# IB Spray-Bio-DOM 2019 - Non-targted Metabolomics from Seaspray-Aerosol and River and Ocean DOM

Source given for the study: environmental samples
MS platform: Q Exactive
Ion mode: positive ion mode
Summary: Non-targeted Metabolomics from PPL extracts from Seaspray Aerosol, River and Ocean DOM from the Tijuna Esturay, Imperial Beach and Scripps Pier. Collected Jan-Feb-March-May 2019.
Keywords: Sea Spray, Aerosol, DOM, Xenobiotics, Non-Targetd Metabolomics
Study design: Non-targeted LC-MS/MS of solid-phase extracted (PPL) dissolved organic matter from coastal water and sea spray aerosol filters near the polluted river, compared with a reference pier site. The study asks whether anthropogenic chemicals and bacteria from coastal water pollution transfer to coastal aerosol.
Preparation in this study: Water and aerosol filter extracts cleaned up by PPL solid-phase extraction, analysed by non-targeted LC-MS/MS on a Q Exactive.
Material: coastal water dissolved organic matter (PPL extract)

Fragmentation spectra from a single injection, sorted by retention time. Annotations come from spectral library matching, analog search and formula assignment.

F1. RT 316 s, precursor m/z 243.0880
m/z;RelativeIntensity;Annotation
243.088;100;precursor
218.093;1;
216.077;17;C11H10N3O2+ (loss of HCN)
200.082;3;C11H10N3O+ (loss of HNCO)
198.066;2;C11H8N3O+ (loss of CH3NO)
190.098;1;
183.102;1;
179.107;1;
174.103;1;
172.087;18;C10H10N3+ (loss of C2HNO2)
165.091;1;
147.081;1;
145.076;1;
123.080;1;
119.086;1;
109.101;1;
Result: lumichrome, C12H10N4O2, [M+H]+, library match (level 2). SMILES Cc1cc2nc3nc(O)nc(O)c3nc2cc1C. Compound class: Pteridines and derivatives.

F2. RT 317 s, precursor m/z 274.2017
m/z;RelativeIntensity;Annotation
274.203;97;precursor
257.139;5;
256.096;3;
256.061;3;
239.128;6;
221.118;3;
216.175;3;
214.180;100;C12H24NO2+ (loss of C2H4O2)
211.133;5;C12H19O3+ (loss of C2H9NO)
193.123;5;C12H17O2+ (loss of C2H11NO2)
179.107;3;
162.076;14;C6H12NO4+
161.097;3;
116.071;67;C5H10NO2+
109.065;3;
102.055;36;C4H8NO2+
99.044;11;C5H7O2+
84.045;7;C4H6NO+
Result: C14H28NO4+; most likely C14H27NO4 as [M+H]+. No structure assigned. Class: Carboxylic acids and derivatives.
Possible structures for C14H27NO4 [M+H]+ (probability): 3-[2-carboxyethyl(octyl)amino]propanoic acid, CCCCCCCCN(CCC(=O)O)CCC(=O)O, p=0.36 | 3-[2-carboxyethyl(2-ethylhexyl)amino]propanoic acid, CCCCC(CC)CN(CCC(=O)O)CCC(=O)O, p=0.18 | something else, p=0.46

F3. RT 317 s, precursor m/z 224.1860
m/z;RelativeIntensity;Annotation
207.159;38;C10H23O4+ (loss of NH3)
206.117;7;
192.102;7;
192.065;6;
183.101;3;
182.081;6;
178.122;6;
164.105;5;
164.070;4;
151.097;39;C6H15O4+ (piece *OCCOCCOCCO)
145.123;14;C8H17O2+ (piece *CCOCCOCCCC)
143.073;3;
136.075;3;
133.086;35;
107.070;5;C4H11O3+ (piece *OCCOCCO)
101.096;18;C6H13O+ (piece *CCOCCCC)
89.060;100;C4H9O2+ (piece *CCOCCO)
83.086;6;C6H11+
Result: [M+NH4]+ of C10H22O4: Triethylene glycol monobutyl ether, CCCCOCCOCCOCCO. Class: Organooxygen compounds.
Possible structures for C10H22O4 [M+NH4]+ (probability): Triethylene glycol monobutyl ether, CCCCOCCOCCOCCO, p=0.93 | something else, p=0.07

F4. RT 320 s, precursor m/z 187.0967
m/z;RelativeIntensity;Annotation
145.086;3;
127.075;100;C7H11O2+ (loss of C2H4O2)
109.065;72;C7H9O+ (loss of C2H6O3)
99.081;2;
81.070;28;C6H9+
79.054;4;C6H7+
Result: Ion formula C9H15O4+; adduct and structure open.

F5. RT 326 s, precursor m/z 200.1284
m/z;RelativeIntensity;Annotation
200.128;44;precursor
126.092;100;C7H12NO+ (loss of C3H6O2)
83.086;18;C6H11+
Result: C10H18NO3+; most likely C10H17NO3 as [M+H]+. No structure assigned.

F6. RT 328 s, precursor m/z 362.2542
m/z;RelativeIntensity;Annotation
326.233;76;C18H32NO4+ (loss of 2 H2O)
308.223;46;C18H30NO3+ (loss of 3 H2O)
280.227;30;C17H30NO2+ (loss of CH6O4)
274.127;22;
251.201;100;C16H27O2+
233.191;45;C16H25O+
215.180;35;C16H23+
145.101;19;C11H13+
135.117;24;C10H15+
133.101;22;C10H13+
123.117;22;C9H15+
121.101;26;C9H13+
109.101;60;C8H13+
107.086;24;C8H11+
95.086;73;C7H11+
93.070;18;C7H9+
81.070;53;C6H9+
76.040;98;C2H6NO2+
Result: C18H36NO6+; most likely C18H35NO6 as [M+H]+. No structure assigned. Class: Carboxylic acids and derivatives.
Possible structures for C18H35NO6 [M+H]+ (probability): O=C(O)CNC(=O)CCCCCCCC(O)C(O)CCCCCCO (in silico), p=0.16 | something else, p=0.84

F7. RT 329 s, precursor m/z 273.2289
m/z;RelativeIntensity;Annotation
273.229;58;precursor
256.202;8;C13H26N3O2+ (loss of NH3)
224.176;29;C12H22N3O+ (loss of CH7NO)
214.180;20;C12H24NO2+ (loss of CH5N3)
195.102;2;
182.154;55;C11H20NO+ (loss of C2H9N3O)
177.092;3;
163.076;2;
149.096;3;
135.081;2;
128.082;100;C5H10N3O+
121.102;2;
114.128;5;C7H16N+
107.086;2;
98.060;6;C5H8NO+
97.101;4;C7H13+
86.060;5;C4H8NO+
83.049;3;
Result: C13H29N4O2+; most likely C13H28N4O2 as [M+H]+. No structure assigned.
Possible structures for C13H28N4O2 [M+H]+ (probability): 3-carbamimidamido-N-(2-methoxyheptyl)-2-methylpropanamide, CCCCCC(CNC(=O)C(C)CNC(=N)N)OC, p=0.21 | CCCCCC(CNC(=O)C(C)CNC=NN)OC, p=0.17 | something else, p=0.62

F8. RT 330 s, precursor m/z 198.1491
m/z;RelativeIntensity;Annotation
198.149;100;precursor
180.139;62;C11H18NO+ (loss of H2O)
180.111;2;
170.154;2;
152.144;20;C10H18N+ (loss of CH2O2)
138.091;4;C8H12NO+ (loss of C3H8O)
137.096;2;
110.097;5;C7H12N+ (loss of C4H8O2)
109.101;4;C8H13+ (loss of C3H7NO2)
Result: Ion formula C11H20NO2+; adduct and structure open.

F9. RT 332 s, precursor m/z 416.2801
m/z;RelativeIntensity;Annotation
416.282;100;precursor
398.270;32;C25H36NO3+ (loss of H2O)
381.155;3;
380.259;4;C25H34NO2+ (loss of 2 H2O)
335.150;2;
274.217;20;C18H28NO+
245.101;2;
190.159;19;C13H20N+
188.144;3;C13H18N+
178.159;4;C12H20N+
177.151;5;C12H19N+•
176.144;2;C12H18N+
162.128;3;C11H16N+
155.070;2;C8H11O3+
138.128;5;C9H16N+
119.086;2;C9H11+
109.101;2;C8H13+
107.086;2;C8H11+
Result: C25H38NO4+; most likely C25H37NO4 as [M+H]+. No structure assigned.
Possible structures for C25H37NO4 [M+H]+ (probability): Phomacin C, CC1=CC2C=C(C)C(C)C3C(CC(C)C)NC(=O)C23C(=O)C=CC(O)CC(CO)C1, p=0.09 | Cytochrysin B, CC1=CC2C=C(C)C(C)C3C(CC(C)C)NC(=O)C23OC(=O)C=CC(O)CC(C)C1, p=0.04 | something else, p=0.87

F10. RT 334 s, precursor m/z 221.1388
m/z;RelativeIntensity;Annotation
203.106;9;
203.070;8;
179.107;8;
175.112;13;
163.076;7;
161.096;14;
137.060;10;C8H9O2+ (loss of C2H12O3)
133.101;10;
119.085;7;C9H11+
119.071;13;C5H11O3+
109.101;7;C8H13+
107.070;17;C4H11O3+
103.075;88;C5H11O2+
103.039;100;C4H7O3+
101.096;10;C6H13O+
89.060;16;C4H9O2+
87.044;39;C4H7O2+
83.086;8;C6H11+
Result: C10H21O5+; most likely C10H20O5 as [M+H]+. No structure assigned.
Possible structures for C10H20O5 [M+H]+ (probability): 2-[2-(2-butoxyethoxy)ethoxy]acetic acid, CCCCOCCOCCOCC(=O)O, p=0.34 | something else, p=0.66

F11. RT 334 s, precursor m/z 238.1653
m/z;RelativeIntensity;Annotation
221.139;15;C10H21O5+ (loss of NH3)
220.132;5;
220.097;7;
197.117;14;
179.107;6;
175.133;8;C9H19O3+ (loss of CH5NO2)
165.076;6;C6H13O5+ (loss of C4H11N)
147.065;8;
133.101;5;
119.071;13;C5H11O3+
109.101;5;C8H13+
107.071;12;C4H11O3+
103.076;100;C5H11O2+
103.039;57;C4H7O3+
101.096;10;C6H13O+
89.060;8;C4H9O2+
87.044;18;C4H7O2+
83.086;7;C6H11+
Result: C10H24NO5+; most likely C10H20O5 as [M+NH4]+. No structure assigned. Class: Carboxylic acids and derivatives.
Possible structures for C10H20O5 [M+NH4]+ (probability): 2-[2-(2-butoxyethoxy)ethoxy]acetic acid, CCCCOCCOCCOCC(=O)O, p=0.42 | something else, p=0.58

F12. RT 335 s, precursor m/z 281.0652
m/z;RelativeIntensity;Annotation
281.066;22;precursor
263.129;9;
245.117;4;
235.133;7;
221.992;100;C10H9BrN+ (loss of C3H9N)
221.116;4;
217.123;6;
207.066;4;
203.107;5;
197.081;10;
189.128;3;
179.071;12;
175.112;5;
161.096;4;
151.076;5;
143.073;12;C10H9N+•
133.101;3;
107.086;3;
Result: Ion formula C13H18BrN2+; adduct and structure open.
Possible structures for C13H18BrN2 [M]+ (probability): 2-(5-bromo-1H-indol-3-yl)ethyl-trimethylazanium, C[N+](C)(C)CCc1c[nH]c2ccc(Br)cc12, p=0.07 | C[N+](C)(C)CCc1c[nH]c2cc(Br)ccc12 (in silico), p=0.06 | something else, p=0.87

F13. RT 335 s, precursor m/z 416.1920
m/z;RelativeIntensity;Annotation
398.273;34;
381.154;50;C19H25O8+ (loss of H2O + NH3)
367.140;23;C18H23O8+ (loss of CH7NO)
363.144;35;C19H23O7+ (loss of 2 H2O + NH3)
353.160;27;C18H25O7+ (loss of CH5NO2)
349.129;26;C18H21O7+ (loss of CH9NO2)
335.149;36;C18H23O6+ (loss of CH7NO3)
321.134;29;C17H21O6+ (loss of C2H9NO3)
317.139;21;C18H21O5+ (loss of CH9NO4)
303.123;26;C17H19O5+
274.217;23;
245.102;100;C11H17O6+
227.092;23;C11H15O5+
195.065;32;C10H11O4+
167.071;31;C9H11O3+
155.071;64;C8H11O3+
137.060;39;C8H9O2+
111.044;23;C6H7O2+
Result: Ion formula C19H30NO9+; adduct and structure open.

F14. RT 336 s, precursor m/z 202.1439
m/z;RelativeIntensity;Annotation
171.102;3;
170.118;100;C9H16NO2+ (loss of CH4O)
157.122;2;
153.091;19;C9H13O2+ (loss of CH7NO)
152.107;6;C9H14NO+ (loss of CH6O2)
142.123;13;C8H16NO+ (loss of C2H4O2)
135.081;23;C9H11O+ (loss of CH9NO2)
125.096;45;C8H13O+ (loss of C2H7NO2)
124.112;8;C8H14N+ (loss of C2H6O3)
111.081;5;C7H11O+ (loss of C3H9NO2)
107.086;27;C8H11+ (loss of C2H9NO3)
97.101;31;C7H13+
93.070;4;
83.086;10;C6H11+
81.070;2;
79.054;6;C6H7+
Result: Ion formula C10H20NO3+; adduct and structure open. Class: Fatty Acyls.

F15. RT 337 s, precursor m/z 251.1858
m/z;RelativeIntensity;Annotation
251.185;10;precursor
233.117;9;
205.122;7;
195.123;8;C8H19O5+ (loss of C4H8)
195.065;4;
191.106;7;
187.112;4;
177.112;5;C8H17O4+ (loss of C4H10O)
173.096;4;
159.117;4;
145.122;11;C8H17O2+
145.102;5;
133.086;27;C6H13O3+
119.086;4;
107.070;5;C4H11O3+
101.096;12;C6H13O+
89.060;100;C4H9O2+
83.086;5;C6H11+
Result: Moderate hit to Tetraethyleneglycol monobutyl ether, CCCCOCCOCCOCCOCCO; C12H26O5 as [M+H]+. The formula is firmer than the structure.

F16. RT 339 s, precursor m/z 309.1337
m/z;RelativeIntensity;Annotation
309.133;51;precursor
291.160;33;
291.123;44;C16H19O5+ (loss of H2O)
273.149;22;
263.128;29;C15H19O4+ (loss of CH2O2)
249.111;23;
245.118;37;C15H17O3+ (loss of CH2O2 + H2O)
231.102;29;C14H15O3+ (loss of C2H6O3)
217.122;30;C14H17O2+ (loss of C2H4O4)
203.107;34;C13H15O2+
189.091;23;C12H13O2+
175.112;28;C12H15O+
161.096;23;C11H13O+
157.123;27;C9H17O2+
117.091;56;C6H13O2+
99.081;100;C6H11O+
85.065;38;C5H9O+
81.070;43;C6H9+
Result: C16H21O6+; most likely C16H20O6 as [M+H]+. No structure assigned.

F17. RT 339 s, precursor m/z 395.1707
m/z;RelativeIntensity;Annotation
395.171;83;precursor
377.159;100;C20H25O7+ (loss of H2O)
359.150;74;C20H23O6+ (loss of 2 H2O)
349.165;50;C19H25O6+ (loss of CH2O2)
331.155;84;C19H23O5+ (loss of CH2O2 + H2O)
317.139;53;C18H21O5+ (loss of C2H6O3)
313.144;65;C19H21O4+ (loss of CH6O4)
299.129;48;C18H19O4+ (loss of C2H8O4)
285.149;59;C18H21O3+
271.134;51;C17H19O3+
257.118;41;C16H17O3+
243.138;38;C16H19O2+
229.122;41;C15H17O2+
215.109;38;
173.096;37;C12H13O+
157.102;38;C12H13+
135.080;37;C9H11O+
109.065;36;C7H9O+
Result: C20H27O8+; most likely C20H26O8 as [M+H]+. No structure assigned.

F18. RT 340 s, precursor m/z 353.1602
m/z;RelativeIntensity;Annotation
353.159;83;precursor
335.150;95;C18H23O6+ (loss of H2O)
317.139;100;C18H21O5+ (loss of 2 H2O)
307.155;52;C17H23O5+ (loss of CH2O2)
289.144;84;C17H21O4+ (loss of CH2O2 + H2O)
275.129;57;C16H19O4+ (loss of C2H6O3)
271.134;55;C17H19O3+ (loss of CH6O4)
261.148;36;C16H21O3+ (loss of C2H4O4)
257.118;40;C16H17O3+ (loss of C2H8O4)
247.133;41;C15H19O3+
243.138;55;C16H19O2+
229.123;67;C15H17O2+
215.107;45;C14H15O2+
187.112;45;C13H15O+
173.096;38;C12H13O+
161.096;37;C11H13O+
109.065;37;C7H9O+
103.076;53;C5H11O2+
Result: C18H25O7+; most likely C18H24O7 as [M+H]+. No structure assigned.

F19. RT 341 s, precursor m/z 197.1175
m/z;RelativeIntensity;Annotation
197.117;38;precursor
179.107;49;C11H15O2+ (loss of H2O)
161.096;11;C11H13O+ (loss of 2 H2O)
151.112;12;C10H15O+ (loss of CH2O2)
139.076;100;C8H11O2+ (loss of C3H6O)
137.096;50;C9H13O+ (loss of C2H4O2)
137.060;11;C8H9O2+ (loss of C3H8O)
135.117;12;C10H15+ (loss of CH2O3)
133.101;12;C10H13+ (loss of CH2O2 + H2O)
125.060;20;C7H9O2+ (loss of C4H8O)
123.081;11;C8H11O+ (loss of C3H6O2)
109.101;18;C8H13+ (loss of C3H4O3)
109.065;8;C7H9O+ (loss of C4H8O2)
107.086;11;C8H11+ (loss of C3H6O3)
99.044;31;C5H7O2+ (loss of C6H10O)
97.065;9;C6H9O+
95.086;9;C7H11+
93.070;7;C7H9+
Result: Ion formula C11H17O3+; adduct and structure open.

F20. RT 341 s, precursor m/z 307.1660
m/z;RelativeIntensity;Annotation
307.162;40;precursor
290.139;48;C16H20NO4+ (loss of NH3)
289.155;100;C16H21N2O3+ (loss of H2O)
272.129;74;C16H18NO3+ (loss of H2O + NH3)
261.150;13;
244.134;32;C15H18NO2+ (loss of CH5NO2)
243.138;13;
230.118;29;C14H16NO2+ (loss of C2H7NO2)
201.128;11;C14H17O+
164.071;28;C9H10NO2+
150.055;75;C8H8NO2+
145.101;11;C11H13+
140.107;23;C8H14NO+
138.092;43;C8H12NO+
122.060;45;C7H8NO+
108.044;18;C6H6NO+
97.065;24;C6H9O+
95.086;11;C7H11+
Result: Ion formula C16H23N2O4+; adduct and structure open.

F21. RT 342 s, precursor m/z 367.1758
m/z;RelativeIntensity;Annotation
367.176;97;precursor
349.165;100;C19H25O6+ (loss of H2O)
349.129;51;
331.154;87;C19H23O5+ (loss of 2 H2O)
303.160;94;C18H23O4+ (loss of CH2O2 + H2O)
303.124;54;C17H19O5+ (loss of C2H8O2)
289.144;47;C17H21O4+ (loss of C2H6O3)
285.149;71;C18H21O3+ (loss of CH6O4)
275.129;48;C16H19O4+ (loss of C3H8O3)
271.134;49;C17H19O3+ (loss of C2H8O4)
257.154;52;C17H21O2+
243.139;67;C16H19O2+
229.123;63;C15H17O2+
215.107;49;C14H15O2+
187.112;48;C13H15O+
173.096;52;C12H13O+
151.076;48;C9H11O2+
109.065;57;C7H9O+
Result: Ion formula C19H27O7+; adduct and structure open.

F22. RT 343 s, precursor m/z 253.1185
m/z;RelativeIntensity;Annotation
253.118;100;precursor
235.133;29;
221.092;20;C11H13N2O3+ (loss of CH4O)
207.138;15;
207.102;16;
193.123;16;
193.084;28;
189.128;17;
175.112;18;
175.076;15;C11H11O2+ (loss of CH6N2O2)
161.096;15;C11H13O+ (loss of CH4N2O3)
161.071;30;C9H9N2O+ (loss of C3H8O3)
151.076;16;C9H11O2+
147.081;17;C10H11O+
123.081;14;C8H11O+
119.086;18;C9H11+
107.086;15;C8H11+
105.070;16;C8H9+
Result: C12H17N2O4+; most likely C12H16N2O4 as [M+H]+. No structure assigned.

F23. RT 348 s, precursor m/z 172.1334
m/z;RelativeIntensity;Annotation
172.133;3;precursor
155.107;10;C9H15O2+ (loss of NH3)
137.096;6;C9H13O+ (loss of H2O + NH3)
119.086;8;C9H11+ (loss of 2 H2O + NH3)
111.081;4;C7H11O+ (loss of C2H7NO)
109.101;100;C8H13+ (loss of CH5NO2)
95.086;6;C7H11+ (loss of C2H7NO2)
93.070;3;
91.054;3;
85.065;2;
83.086;5;C6H11+ (loss of C3H7NO2)
81.070;5;C6H9+ (loss of C3H9NO2)
Result: C9H18NO2+; most likely C9H14O2 as [M+NH4]+. No structure assigned.

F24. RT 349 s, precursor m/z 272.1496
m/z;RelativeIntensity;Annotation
254.191;11;
237.113;4;C13H17O4+ (loss of H2O + NH3)
215.167;5;
214.159;11;
212.145;8;
200.143;4;
195.102;100;C11H15O3+ (loss of C2H7NO2)
186.128;7;
177.091;14;C11H13O2+ (loss of C2H9NO3)
171.105;12;C12H13N+•
153.091;9;C9H13O2+
149.096;43;C10H13O+
146.097;41;
144.081;5;
135.081;14;C9H11O+
131.086;7;C10H11+
121.101;7;C9H13+
107.086;17;C8H11+
Result: Ion formula C13H22NO5+; adduct and structure open.

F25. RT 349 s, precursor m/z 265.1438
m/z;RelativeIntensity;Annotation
265.144;100;precursor
247.133;46;C15H19O3+ (loss of H2O)
229.123;18;C15H17O2+ (loss of 2 H2O)
219.138;30;C14H19O2+ (loss of CH2O2)
209.081;22;C11H13O4+ (loss of C4H8)
205.123;30;C13H17O2+ (loss of C2H4O2)
205.086;16;C12H13O3+ (loss of C3H8O)
201.128;18;C14H17O+ (loss of CH2O2 + H2O)
191.070;17;C11H11O3+ (loss of C4H10O)
187.112;27;C13H15O+ (loss of C2H6O3)
163.097;16;C7H15O4+
163.076;21;C10H11O2+
159.117;23;C12H15+
145.101;20;C11H13+
103.076;25;C5H11O2+
103.039;70;C4H7O3+
89.060;44;
87.044;26;C4H7O2+
Result: Ion formula C15H21O4+; adduct and structure open.

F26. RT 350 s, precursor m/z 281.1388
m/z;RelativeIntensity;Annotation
281.139;100;precursor
263.165;43;
263.129;98;C15H19O4+ (loss of H2O)
245.117;46;C15H17O3+ (loss of 2 H2O)
235.133;65;C14H19O3+ (loss of CH2O2)
221.117;53;C13H17O3+ (loss of C2H4O2)
217.123;71;C14H17O2+ (loss of CH2O2 + H2O)
203.107;64;C13H15O2+ (loss of C2H6O3)
189.127;40;C13H17O+ (loss of C2H4O4)
189.091;35;C12H13O2+ (loss of C3H8O3)
175.112;61;C12H15O+
161.096;52;C11H13O+
151.076;41;C9H11O2+
147.081;35;C10H11O+
135.081;34;C9H11O+
133.101;39;C10H13+
119.086;37;C9H11+
107.086;34;C8H11+
Result: Ion formula C15H21O5+; adduct and structure open.

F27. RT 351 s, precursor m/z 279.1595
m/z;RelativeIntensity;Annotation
279.160;100;precursor
261.149;35;C16H21O3+ (loss of H2O)
261.113;19;
233.154;17;C15H21O2+ (loss of CH2O2)
233.118;18;C14H17O3+ (loss of C2H6O)
219.138;20;C14H19O2+ (loss of C2H4O2)
219.101;17;
215.107;16;C14H15O2+ (loss of C2H8O2)
201.127;18;C14H17O+ (loss of C2H6O3)
175.112;23;C12H15O+
173.096;17;C12H13O+
159.117;18;C12H15+
155.107;63;C9H15O2+
145.086;86;C7H13O3+
137.060;32;C8H9O2+
113.060;33;C6H9O2+
89.060;16;
87.044;26;C4H7O2+
Result: Ion formula C16H23O4+; adduct and structure open.

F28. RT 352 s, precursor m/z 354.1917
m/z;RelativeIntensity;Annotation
354.192;100;precursor
337.165;38;C18H25O6+ (loss of NH3)
322.129;19;
319.213;35;
319.155;35;C18H23O5+ (loss of H2O + NH3)
301.144;20;C18H21O4+ (loss of 2 H2O + NH3)
294.170;68;C16H24NO4+ (loss of C2H4O2)
273.149;20;C17H21O3+ (loss of CH7NO3)
262.145;21;C15H20NO3+ (loss of C3H8O3)
202.122;18;C13H16NO+
169.123;58;C10H17O2+
125.096;33;C8H13O+
103.039;36;C4H7O3+
97.101;22;C7H13+
95.086;28;C7H11+
89.060;23;C4H9O2+
88.040;35;
80.050;19;
Result: Ion formula C18H28NO6+; adduct and structure open.

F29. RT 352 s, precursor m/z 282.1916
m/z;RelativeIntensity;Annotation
265.166;29;C12H25O6+ (loss of NH3)
265.143;24;
264.161;20;
264.128;17;
250.107;13;
247.133;21;
236.131;12;
222.113;14;
209.102;11;C8H17O6+ (loss of C4H11N)
163.097;44;C7H15O4+
147.102;66;C7H15O3+
145.123;46;C8H17O2+
117.055;32;C5H9O3+
103.076;32;C5H11O2+
103.039;100;C4H7O3+
101.096;13;C6H13O+
89.060;74;C4H9O2+
87.044;33;C4H7O2+
Result: C12H28NO6+; most likely C12H24O6 as [M+NH4]+. No structure assigned. Class: Carboxylic acids and derivatives.
Possible structures for C12H24O6 [M+NH4]+ (probability): 2-[2-[2-(2-butoxyethoxy)ethoxy]ethoxy]acetic acid, CCCCOCCOCCOCCOCC(=O)O, p=0.51 | something else, p=0.49
